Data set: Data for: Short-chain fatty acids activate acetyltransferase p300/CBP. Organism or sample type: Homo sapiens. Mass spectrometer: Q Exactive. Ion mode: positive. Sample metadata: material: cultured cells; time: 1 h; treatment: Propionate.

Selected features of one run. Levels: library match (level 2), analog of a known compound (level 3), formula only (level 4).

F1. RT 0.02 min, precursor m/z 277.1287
over 10%: 157.050 133.050 [C5H9O4+]
up to 10%: 219.058 158.053 157.014 139.003 129.019 [C5H5O4+] 115.039 [C5H7O3+] 105.019 [C3H5O4+]
Result: Triethyl citrate, C12H20O7, [M+H]+, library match (level 2). SMILES C(C)OC(=O)CC(O)(CC(=O)OCC)C(=O)OCC. Class: Organic acids and derivatives / Carboxylic acids and derivatives.

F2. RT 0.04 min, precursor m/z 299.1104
over 10%: 299.111 [C12H20NaO7+ precursor] 211.058 [C8H12NaO5+]
up to 10%: 292.814 271.079 [C10H16NaO7+] 225.074 [C9H14NaO5+] 203.217 135.005 [C5H4NaO3+] 92.043 90.909
Result: Best structure, with high confidence: Triethyl citrate, CCOC(=O)CC(O)(CC(=O)OCC)C(=O)OCC (C12H20O7, [M+Na]+). Likely class: Carboxylic acids and derivatives.
Ranked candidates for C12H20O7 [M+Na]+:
Triethyl citrate, CCOC(=O)CC(O)(CC(=O)OCC)C(=O)OCC: 0.91
other: 0.09

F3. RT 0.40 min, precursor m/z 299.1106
over 10%: 299.111 [C12H20NaO7+ precursor] 211.058 [C8H12NaO5+]
up to 10%: 282.061 271.079 [C10H16NaO7+] 225.074 [C9H14NaO5+] 180.989 130.004 92.042 91.018
Result: Best structure, with high confidence: Triethyl citrate, CCOC(=O)CC(O)(CC(=O)OCC)C(=O)OCC (C12H20O7, [M+Na]+). Likely class: Carboxylic acids and derivatives.
Ranked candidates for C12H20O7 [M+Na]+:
Triethyl citrate, CCOC(=O)CC(O)(CC(=O)OCC)C(=O)OCC: 0.91
other: 0.09

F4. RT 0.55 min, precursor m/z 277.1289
over 10%: 157.050 133.050 [C5H9O4+]
up to 10%: 219.058 158.053 157.014 139.003 129.019 [C5H5O4+] 115.039 [C5H7O3+] 105.019 [C3H5O4+]
Result: C12H20O7, seen as [M+H]+. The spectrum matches Triethyl citrate, O(CC)C(=O)C(O)(CC(=O)OCC)CC(=O)OCC (MSI level 2). Class: Organic acids and derivatives > Carboxylic acids and derivatives.

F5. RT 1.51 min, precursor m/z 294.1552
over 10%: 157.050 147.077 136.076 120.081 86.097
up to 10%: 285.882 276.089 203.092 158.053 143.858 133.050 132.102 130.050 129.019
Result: Ion formula C12H24NO7+; adduct and structure open. Likely class: Carboxylic acids and derivatives.

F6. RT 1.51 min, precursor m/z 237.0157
over 10%: 237.016 [C10H9N2OS2+ precursor] 189.049 [C10H9N2S+] 187.033 [C10H7N2S+] 127.009 [C5H5NOS+•] 111.014 [C5H5NS+•]
up to 10%: 219.005 188.041 120.081 113.010 112.018 67.043
Result: C10H9N2OS2+; most likely C10H8N2OS2 as [M+H]+. No structure assigned. Likely class: Pyridines and derivatives.
Ranked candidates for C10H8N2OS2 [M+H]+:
2-pyridin-2-ylsulfinylsulfanylpyridine, [O-][S+](Sc1ccccn1)c1ccccn1: 0.43
1-oxido-2-(pyridin-2-yldisulfanyl)pyridin-1-ium, [O-][n+]1ccccc1SSc1ccccn1: 0.07
4-pyridin-4-ylsulfinylsulfanylpyridine, O=S(Sc1ccncc1)c1ccncc1: 0.04
other: 0.46

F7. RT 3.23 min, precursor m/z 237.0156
over 10%: 237.016 [C10H9N2OS2+ precursor] 189.049 [C10H9N2S+] 187.033 [C10H7N2S+] 127.009 [C5H5NOS+•] 111.014 [C5H5NS+•]
up to 10%: 190.052 188.041 112.022 112.018
Result: C10H9N2OS2+; most likely C10H8N2OS2 as [M+H]+. No structure assigned. Likely class: Pyridines and derivatives.
Ranked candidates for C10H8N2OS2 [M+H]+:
2-pyridin-2-ylsulfinylsulfanylpyridine, [O-][S+](Sc1ccccn1)c1ccccn1: 0.43
1-oxido-2-(pyridin-2-yldisulfanyl)pyridin-1-ium, [O-][n+]1ccccc1SSc1ccccn1: 0.07
4-pyridin-4-ylsulfinylsulfanylpyridine, O=S(Sc1ccncc1)c1ccncc1: 0.04
other: 0.46

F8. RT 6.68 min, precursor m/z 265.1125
over 10%: 265.112 [C12H17N4OS+ precursor] 237.117 [C11H17N4S+] 220.091 [C11H14N3S+] 123.080 [C6H9N3+•] 122.072 [C6H8N3+]
up to 10%: 238.121 221.094 191.130 [C10H15N4+] 179.064 [C9H11N2S+] 174.103 [C10H12N3+] 126.038 [C6H8NS+] 116.053 [C5H10NS+] 115.046 81.046 [C4H5N2+]
Result: Ion formula C12H17N4OS+; adduct and structure open.

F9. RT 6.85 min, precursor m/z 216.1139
over 10%: 216.114 [C12H14N3O+ precursor] 198.103 [C12H12N3+] 160.087 [C9H10N3+] 144.069 [C9H8N2+•] 143.061 [C9H7N2+]
up to 10%: 199.107 171.092 [C11H11N2+] 170.072 161.090 145.077 57.034
Result: C12H14N3O+; most likely C12H13N3O as [M+H]+. No structure assigned. Likely class: Quinolines and derivatives.
Ranked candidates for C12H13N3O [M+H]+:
CCC(=O)NNc1ccc2ccccc2n1 (in silico): 0.19
other: 0.81

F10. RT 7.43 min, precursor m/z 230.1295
over 10%: 230.129 [C13H16N3O+ precursor] 212.119 [C13H14N3+] 160.087 [C9H10N3+] 143.061 [C9H7N2+]
up to 10%: 213.122 161.090 157.050 133.050 71.050 [C4H7O+]
Result: C13H16N3O+; most likely C13H15N3O as [M+H]+. No structure assigned.
Ranked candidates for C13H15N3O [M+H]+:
CCCC(=O)NNc1ccc2ccccc2n1 (in silico): 0.09
CC(C)C(=O)NNc1ccc2ccccc2n1 (in silico): 0.04
other: 0.87

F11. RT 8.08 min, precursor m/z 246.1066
over 10%: 246.107 [C13H16N3S+ precursor] 199.107 198.103 [C12H12N3+] 145.077 [C9H9N2+] 144.069 [C9H8N2+•] 102.038 [C4H8NS+] 74.007 [C2H4NS+] 56.051 [C3H6N+]
up to 10%: 171.092 170.072 [C10H8N3+] 157.076 [C10H9N2+] 103.041 75.027 [C3H7S+]
Result: C13H16N3S+; most likely C13H15N3S as [M+H]+. No structure assigned.
Ranked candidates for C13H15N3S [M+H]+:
CCC(=NNc1ccc2ccccc2n1)SC (in silico): 0.22
other: 0.78

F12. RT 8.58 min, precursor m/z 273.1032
over 10%: 273.103 [C18H13N2O+ precursor]
up to 10%: 258.079 [C17H10N2O+•] 255.092 [C18H11N2+] 245.107 [C17H13N2+] 231.105 [C17H13N+•] 128.050 [C9H6N+]
Result: C18H13N2O+; most likely C18H12N2O as [M+H]+. No structure assigned.
Ranked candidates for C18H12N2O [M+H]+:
5,7-dihydroindolo[2,3-b]carbazol-6-ol, Oc1c2[nH]c3ccccc3c2cc2c1[nH]c1ccccc12: 0.24
11,12-dihydroindolo[2,3-a]carbazol-5-ol, Oc1cc2c3ccccc3[nH]c2c2[nH]c3ccccc3c12: 0.22
O=C1C2=C3Nc4ccccc4C3C=CN2c2ccccc21: 0.14
3-(quinolin-8-ylmethylidene)-1H-indol-2-one, O=C1Nc2ccccc2C1=Cc1cccc2cccnc12: 0.05
other: 0.35

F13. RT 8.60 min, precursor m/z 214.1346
over 10%: 214.134 [C13H16N3+ precursor] 197.108 [C13H13N2+] 157.014 145.076 [C9H9N2+] 144.069 [C9H8N2+•] 139.003 111.008
up to 10%: 146.080 140.006 137.097 121.102 86.097 70.066 68.998
Result: C13H16N3+; most likely C13H15N3 as [M+H]+. No structure assigned.

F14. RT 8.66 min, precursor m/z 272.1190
over 10%: 272.119 [C18H14N3+ precursor]
up to 10%: 270.102 128.050 [C9H6N+]
Result: Ion formula C18H14N3+; adduct and structure open.

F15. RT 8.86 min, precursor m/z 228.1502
over 10%: 228.150 [C14H18N3+ precursor] 145.077 [C9H9N2+] 144.069 [C9H8N2+•]
up to 10%: 211.124 [C14H15N2+] 169.076 146.080 84.082 [C5H10N+]
Result: C14H18N3+; most likely C14H17N3 as [M+H]+. No structure assigned. Likely class: Quinolines and derivatives.

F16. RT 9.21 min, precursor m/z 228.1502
over 10%: 228.150 [C14H18N3+ precursor] 145.077 [C9H9N2+] 144.069 [C9H8N2+•]
up to 10%: 211.124 [C14H15N2+] 146.080 84.082 [C5H10N+]
Result: C14H18N3+; most likely C14H17N3 as [M+H]+. No structure assigned. Likely class: Quinolines and derivatives.

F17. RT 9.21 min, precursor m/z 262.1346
over 10%: 262.134 [C17H16N3+ precursor] 246.111 245.108 [C17H13N2+] 145.077 [C9H9N2+] 144.069 [C9H8N2+•] 118.066 [C8H8N+]
up to 10%: 146.080 146.060 119.073 119.069 91.055 [C7H7+]
Result: C17H16N3+; most likely C17H15N3 as [M+H]+. No structure assigned.
Ranked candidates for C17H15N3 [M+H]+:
N-[(E)-(2-methylphenyl)methylideneamino]quinolin-2-amine, Cc1ccccc1C=NNc1ccc2ccccc2n1: 0.47
N-[(E)-(4-methylphenyl)methylideneamino]quinolin-2-amine, Cc1ccc(C=NNc2ccc3ccccc3n2)cc1: 0.19
other: 0.34

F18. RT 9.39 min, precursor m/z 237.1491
over 10%: 219.139 [C14H19O2+] 193.159 [C13H21O+] 192.147 191.144 [C13H19O+] 163.076 [C10H11O2+] 109.065 [C7H9O+]
up to 10%: 237.149 [C14H21O3+ precursor] 220.142 201.128 [C14H17O+] 173.133 [C13H17+] 137.096 [C9H13O+] 135.081 [C9H11O+] 83.050 [C5H7O+] 57.071 [C4H9+]
Result: C14H21O3+; most likely C14H20O3 as [M+H]+. No structure assigned.

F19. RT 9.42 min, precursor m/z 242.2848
over 10%: 242.285 [C16H36N+ precursor] 130.159 [C8H20N+]
up to 10%: 131.163 74.097 [C4H12N+] 71.087 [C5H11+] 57.071 [C4H9+]
Result: Ion formula C16H36N+; adduct and structure open. Likely class: Organonitrogen compounds.

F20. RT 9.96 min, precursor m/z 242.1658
over 10%: 242.166 [C15H20N3+ precursor] 145.076 [C9H9N2+] 144.069 [C9H8N2+•]
up to 10%: 225.139 [C15H17N2+] 146.080 98.097 [C6H12N+] 81.071
Result: C15H20N3+; most likely C15H19N3 as [M+H]+. No structure assigned.

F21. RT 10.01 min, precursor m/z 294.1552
over 10%: 277.217 157.050
up to 10%: 221.118 207.175 158.053 133.050 123.081 109.102 109.065 [C7H9O+] 107.086 [C8H11+] 95.086 [C7H11+] 83.086 [C6H11+] 81.071 57.071
Result: Best structure, with high confidence: Triethyl citrate, CCOC(=O)CC(O)(CC(=O)OCC)C(=O)OCC (C12H20O7, [M+NH4]+). Likely class: Carboxylic acids and derivatives.
Ranked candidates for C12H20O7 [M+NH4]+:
Triethyl citrate, CCOC(=O)CC(O)(CC(=O)OCC)C(=O)OCC: 0.90
other: 0.10

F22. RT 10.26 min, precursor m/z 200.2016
over 10%: 200.202 [C12H26NO+ precursor] 130.160 [C8H20N+]
up to 10%: 145.142 144.139 [C8H18NO+] 142.159 [C9H20N+] 131.163 88.076 [C4H10NO+] 74.097 [C4H12N+] 71.050 [C4H7O+] 70.066 [C4H8N+]
Result: C12H26NO+; most likely C12H25NO as [M+H]+. No structure assigned.
Ranked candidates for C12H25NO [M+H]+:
N,N-dibutylbutanamide, CCCCN(CCCC)C(=O)CCC: 0.17
4-(dibutylamino)butanal, CCCCN(CCCC)CCCC=O: 0.07
other: 0.76

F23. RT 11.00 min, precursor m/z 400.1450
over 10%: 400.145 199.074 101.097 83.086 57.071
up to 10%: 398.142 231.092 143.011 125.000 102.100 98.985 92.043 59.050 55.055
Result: No confident match or formula.

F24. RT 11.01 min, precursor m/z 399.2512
over 10%: 199.074 [C6H16O5P+] 143.011 [C2H8O5P+] 101.097 [C6H13O+] 98.985 [H4O4P+] 83.086 [C6H11+] 59.050 [C3H7O+] 57.071 [C4H9+] 55.055 [C4H7+]
up to 10%: 200.077 186.018 129.055 125.000 [C2H6O4P+] 59.061 58.074
Result: C18H39O7P, seen as [M+H]+. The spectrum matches Tri(butoxyethyl)phosphate, O(CCOCCCC)P(=O)(OCCOCCCC)OCCOCCCC (MSI level 2). Belongs to Organic acids and derivatives > Organic phosphoric acids and derivatives.

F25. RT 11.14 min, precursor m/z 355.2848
over 10%: 272.118 271.110 123.117 [C9H15+] 121.102 [C9H13+] 109.102 [C8H13+] 99.081 [C6H11O+] 97.102 [C7H13+] 95.086 [C7H11+] 85.066 [C5H9O+] 83.086 [C6H11+] 81.071 [C6H9+] 71.086 [C5H11+] 69.071 [C5H9+] 57.071 [C4H9+]
Result: Ion formula C21H39O4+; adduct and structure open.

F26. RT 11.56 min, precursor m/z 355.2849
over 10%: 355.284 [C21H39O4+ precursor] 272.118 271.111 155.143 [C10H19O+] 109.102 [C8H13+] 97.102 [C7H13+] 95.086 [C7H11+] 85.102 [C6H13+] 83.086 [C6H11+] 81.071 [C6H9+] 71.087 [C5H11+] 69.071 [C5H9+] 67.055 [C5H7+] 57.071 [C4H9+]
Result: Ion formula C21H39O4+; adduct and structure open.

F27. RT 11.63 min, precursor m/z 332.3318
over 10%: 332.332 [C23H42N+ precursor] 240.269 [C16H34N+] 91.055 [C7H7+] 58.066 [C3H8N+]
up to 10%: 241.272 92.058
Result: [M]+ of C23H42N: Benzyl-dimethyl-tetradecylammonium, CCCCCCCCCCCCCC[N+](C)(C)Cc1ccccc1, or an isomer much like it. Likely class: Benzene and substituted derivatives.
Ranked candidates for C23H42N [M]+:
Benzyl-dimethyl-tetradecylammonium, CCCCCCCCCCCCCC[N+](C)(C)Cc1ccccc1: 0.97
other: 0.03

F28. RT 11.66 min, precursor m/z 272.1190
over 10%: 272.119 [C18H14N3+ precursor]
up to 10%: 270.103 255.092 [C18H11N2+] 58.066
Result: Ion formula C18H14N3+; adduct and structure open.
